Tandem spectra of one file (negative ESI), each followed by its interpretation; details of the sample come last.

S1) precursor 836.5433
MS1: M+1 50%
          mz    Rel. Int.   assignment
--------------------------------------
    301.2173         1.00  C20H29O2-
    253.2174         0.98  C16H29O2-
    762.5080         0.33 C43H73NO8P-
    257.2275         0.18    C19H29-
    277.2173         0.16  C18H29O2-
    478.2941         0.10 C23H45NO7P-
    168.0431         0.08 C4H11NO4P-
    302.2209         0.08
    763.5119         0.06
    254.2207         0.06
    224.0694         0.05 C7H15NO5P-
    203.1804         0.03
    526.2946         0.02
    279.2335         0.02
    460.2826         0.02
    275.2014         0.02
Interpretation: Level 3: PC 16:1_20:5 | C44H76NO8P | [M+CH3COO]-. tR 7.6 min. Energy setting: 30.

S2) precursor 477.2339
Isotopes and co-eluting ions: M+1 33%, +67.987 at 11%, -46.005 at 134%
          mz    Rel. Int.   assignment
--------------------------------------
     59.0137         1.00    C2H3O2-
     57.0346         0.42     C3H5O-
     97.0663         0.37     C6H9O-
     73.0294         0.24    C3H5O2-
    113.0611         0.20    C6H9O2-
     99.0452         0.20    C5H7O2-
    218.1672         0.18  C15H22O-•
    181.8165         0.18
Interpretation: Ion formula probably C22H37O11-. tR 7.6 min. Energy setting: 30.

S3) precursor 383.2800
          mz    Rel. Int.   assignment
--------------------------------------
    383.2824         1.00  precursor
     59.0139         0.57    C2H3O2-
     87.0085         0.32    C3H3O3-
     81.9787         0.23
    147.8217         0.22
Interpretation: Ion formula C22H39O5-; adduct and structure open. tR 7.6 min. Energy setting: 30.

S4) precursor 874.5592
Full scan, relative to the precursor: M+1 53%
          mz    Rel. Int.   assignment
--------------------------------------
    291.2333         1.00  C19H31O2-
    301.2175         0.93  C20H29O2-
    800.5258         0.30
    289.2173         0.28  C19H29O2-
    303.2321         0.26  C20H31O2-
    305.2497         0.23
    257.2277         0.19    C19H29-
    287.2026         0.13
    168.0437         0.10 C4H11NO4P-
    292.2380         0.09
    224.0691         0.08 C7H15NO5P-
    302.2202         0.08
    516.3113         0.07
    203.1814         0.06    C15H23-
    801.5243         0.05
    526.2957         0.04
    498.2112         0.03
    481.3128         0.03
Interpretation: Fragments are those of a phosphatidylcholine. Mass fits PC 19:3_20:5, C47H78NO8P, as [M+CH3COO]-. tR 7.6 min. Energy setting: 30.

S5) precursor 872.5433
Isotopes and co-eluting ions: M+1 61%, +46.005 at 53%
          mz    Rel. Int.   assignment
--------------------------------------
    303.2329         1.00  C20H31O2-
    301.2168         0.82  C20H29O2-
    257.2296         0.17
    812.5228         0.16 C47H75NO8P-
    137.1768         0.14
    528.3145         0.11
    132.9257         0.09
Interpretation: Fragments are those of a phosphatidylcholine. Mass fits PC 20:4_20:5, C48H78NO8P, as [M+HCOO]-. tR 7.7 min. Energy setting: 30.

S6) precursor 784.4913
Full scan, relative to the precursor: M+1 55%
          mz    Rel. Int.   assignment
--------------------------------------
    301.2174         1.00  C20H29O2-
    303.2331         0.88  C20H31O2-
    257.2277         0.17    C19H29-
    140.0126         0.12  C2H7NO4P-
    196.0390         0.11
    784.4885         0.08  precursor
    500.2773         0.07 C25H43NO7P-
    302.2216         0.07
    304.2378         0.07
    303.2751         0.06
    277.2092         0.04
    623.1025         0.03
     87.9180         0.03
    283.1476         0.03
Interpretation: phosphatidylethanolamine; PE 20:4_20:5; C45H72NO8P; [M-H]-. tR 7.7 min. Energy setting: 30.

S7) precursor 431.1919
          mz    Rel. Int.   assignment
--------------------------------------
     59.0138         1.00    C2H3O2-
     87.0086         0.45    C3H3O3-
    113.0612         0.25    C6H9O2-
     97.0660         0.20     C6H9O-
    143.0720         0.19   C7H11O3-
     54.0385         0.18
    133.9512         0.18
    200.2066         0.18
    110.8416         0.17
Interpretation: Ion formula C20H31O10-; adduct and structure open. tR 7.8 min. Energy setting: 30.

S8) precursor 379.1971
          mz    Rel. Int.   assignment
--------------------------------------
     95.0507         1.00     C6H7O-
     59.0136         0.86    C2H3O2-
    117.9324         0.75
Interpretation: Ion formula C17H31O9-; adduct and structure open. Another ion of the same compound would help confirm this. tR 7.9 min. Energy setting: 30.

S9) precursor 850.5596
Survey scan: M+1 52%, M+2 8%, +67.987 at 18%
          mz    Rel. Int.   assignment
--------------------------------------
    265.2178         1.00  C17H29O2-
    303.2330         0.95  C20H31O2-
    776.5264         0.32
    279.2326         0.20  C18H31O2-
    289.2188         0.11
    291.2336         0.08  C19H31O2-
    266.2217         0.08
    277.2174         0.06  C18H29O2-
    303.2751         0.06
    304.2383         0.06
    777.5315         0.05
    168.0443         0.04
Interpretation: Fragments are those of a phosphatidylcholine. Mass fits PC 17:2_20:4, C45H78NO8P, as [M+CH3COO]-. Double-bond positions are not determined. tR 7.9 min. Energy setting: 30.

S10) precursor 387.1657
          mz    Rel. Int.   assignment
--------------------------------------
     59.0138         1.00    C2H3O2-
    143.0717         0.19   C7H11O3-
     87.0086         0.16    C3H3O3-
    141.0174         0.16
    113.0617         0.15    C6H9O2-
    141.1729         0.14
    139.0783         0.14
     57.0348         0.12     C3H5O-
Interpretation: Ion formula C18H27O9-; adduct and structure open. tR 7.9 min. Energy setting: 30.

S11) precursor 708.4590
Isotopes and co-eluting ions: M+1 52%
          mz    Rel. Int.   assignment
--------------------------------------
    301.2176         1.00  C20H29O2-
    227.2015         0.58  C14H27O2-
    257.2283         0.18    C19H29-
    196.0383         0.10 C5H11NO5P-
    708.4595         0.10  precursor
    424.2490         0.09
    302.2232         0.07
    301.2610         0.05
    651.4231         0.04
    689.8495         0.04
    476.5529         0.04
    450.3705         0.04
Interpretation: Lipid: PE 14:0_20:5 (C39H68NO8P, [M-H]-). tR 7.9 min. Energy setting: 30.

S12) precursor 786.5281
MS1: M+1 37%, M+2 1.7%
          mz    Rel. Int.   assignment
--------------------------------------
    277.2172         1.00  C18H29O2-
    227.2018         0.41  C14H27O2-
    712.4944         0.19
    452.2802         0.08
    265.2192         0.06
    278.2209         0.04
    227.2280         0.03
    224.0694         0.03
    277.2572         0.03
    168.0429         0.02
    277.1772         0.02
    401.7382         0.02
Interpretation: [M+CH3COO]- of PC 14:0_18:3, C40H74NO8P (rule-based lipid annotation). tR 7.9 min. Energy setting: 30.

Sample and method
Organism or sample type: Caenorhabditis elegans
Acquired on: Thermo Orbitrap ID-X Tribrid
Run details: genotype: osm-8(dr170) ptr-23(dr180) double mutant; material: whole worms (day 1 adults); medium: NGM plates with OP50, 51 mM NaCl; method: negative mode lipidomics, C18; time: day 1 adult; sample source: C.Elegans tissue
Data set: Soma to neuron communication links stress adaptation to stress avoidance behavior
